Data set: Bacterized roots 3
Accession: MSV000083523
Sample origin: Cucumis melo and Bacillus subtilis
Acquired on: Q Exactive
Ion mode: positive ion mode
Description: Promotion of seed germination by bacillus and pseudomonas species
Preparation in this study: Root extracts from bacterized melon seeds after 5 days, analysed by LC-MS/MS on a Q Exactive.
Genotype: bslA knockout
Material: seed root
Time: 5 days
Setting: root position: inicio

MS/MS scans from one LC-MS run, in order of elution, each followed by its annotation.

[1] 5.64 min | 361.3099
95.0854 100 C7H11+
81.0699 89 C6H9+
109.1010 65 C8H13+
121.1010 37 C9H13+
123.1166 33 C9H15+
361.3093 32 C24H41O2+ (precursor)
93.0698 31 C7H9+
135.1166 30 C10H15+
107.0855 24 C8H11+
149.1321 19 C11H17+
79.0542 15 C6H7+
137.1323 14 C10H17+
83.0855 13 C6H11+
163.1479 12 C12H19+
97.1010 12 C7H13+
147.1162 10 C11H15+
151.1479 10 C11H19+
119.0852 9 C9H11+
133.1012 9 C10H13+
105.0696 7 C8H9+
187.1478 6 C14H19+
91.0542 6 C7H7+
161.1325 6 C12H17+
145.1008 5 C11H13+
151.1116 5 C10H15O+
111.1165 5 C8H15+
131.0853 5 C10H11+
191.1791 5 C14H23+
Call: The ion is C24H41O2+. Confidence 1.00.

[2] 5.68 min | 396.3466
95.0855 100 C7H11+
81.0699 93 C6H9+
109.1011 67 C8H13+
361.3094 48 C24H41O2+
121.1010 43 C9H13+
123.1166 42 C9H15+
107.0854 32 C8H11+
135.1165 28 C10H15+
149.1324 24 C11H17+
93.0698 24 C7H9+
137.1322 23 C10H17+
163.1480 19 C12H19+
83.0857 18 C6H11+
79.0544 17 C6H7+
151.1482 16 C11H19+
97.1011 16 C7H13+
133.1013 13 C10H13+
119.0855 12 C9H11+
147.1163 6 C11H15+
177.1645 6 C13H21+
165.1639 5 C12H21+
123.0804 5 C8H11O+
105.0699 5 C8H9+
131.0851 5 C10H11+
137.0959 4 C9H13O+
277.2148 4
291.2309 4
161.1326 4 C12H17+
Call: The ion is C24H46NO3+. Confidence 1.00.

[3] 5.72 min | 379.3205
361.3101 100 C24H41O2+
95.0854 77 C7H11+
81.0700 54 C6H9+
121.1010 53 C9H13+
99.0803 44 C6H11O+
109.1010 43 C8H13+
107.0853 40 C8H11+
343.2998 33 C24H39O+
161.1323 31 C12H17+
135.1167 29 C10H15+
133.1013 29 C10H13+
93.0698 27 C7H9+
379.3204 26 C24H43O3+ (precursor)
119.0855 25 C9H11+
147.1168 25 C11H15+
175.1483 24 C13H19+
123.1165 22 C9H15+
91.0541 21 C7H7+
149.1325 19 C11H17+
127.1116 12
131.0854 12
111.0802 11 C7H11O+
97.0648 11 C6H9O+
83.0856 11 C6H11+
105.0699 11 C8H9+
79.0546 11 C6H7+
97.1012 10 C7H13+
277.2161 9
Call: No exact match. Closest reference: FA 20:2 ([M+H]+ 309.2788), shifted by +70.0419 (+C4H6O). That gives C24H42O3 ([M+H]+). The formula is firmer than the structure.

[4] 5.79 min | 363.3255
95.0853 100 C7H11+
81.0699 84 C6H9+
109.1010 70 C8H13+
97.1010 64 C7H13+
83.0855 43 C6H11+
123.1167 36 C9H15+
121.1008 31 C9H13+
107.0852 30 C8H11+
93.0697 29 C7H9+
149.0231 28
133.1009 26 C10H13+
111.1166 25 C8H15+
363.3242 25 C24H43O2+ (precursor)
119.0853 22 C9H11+
135.1167 22 C10H15+
147.1167 21 C11H15+
137.1323 19 C10H17+
161.1320 19 C12H17+
175.1483 17 C13H19+
327.3033 17 C24H39+
137.0959 14 C9H13O+
151.1115 14 C10H15O+
345.3137 13 C24H41O+
173.1323 13 C13H17+
105.0694 12 C8H9+
79.0544 12 C6H7+
149.1321 12 C11H17+
131.0855 12 C10H11+
Call: The ion is C24H43O2+. Confidence 1.00.

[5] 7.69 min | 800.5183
146.9815 100 C2H5NaO4P+
617.4533 66
86.0964 46 C5H12N+
741.4455 25 C41H67NaO8P+
800.5192 18 C44H76NNaO8P+ (precursor)
93.0698 11 C7H9+
79.0543 9 C6H7+
595.4716 9
81.0699 8 C6H9+
95.0854 7 C7H11+
121.1009 6 C9H13+
107.0854 6 C8H11+
184.0731 4
463.2210 4
91.0541 4
105.0698 3
109.1011 3
135.1170 3
131.0853 3
119.0853 2
Call: The ion is C44H76NNaO8P+. Likely class: Glycerophospholipids. Confidence 0.97.

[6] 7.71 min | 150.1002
150.1023 100 C8H12N3+ (precursor)
110.0837 22
133.0758 19 C8H9N2+
109.0759 18 C6H9N2+
110.0599 5
123.0915 4 C7H11N2+
107.0603 2 C6H7N2+
92.0492 1 C6H6N+
83.0604 1
96.0678 1
82.0651 1
95.0603 1
Call: The ion is C8H12N3+. Confidence 0.91.
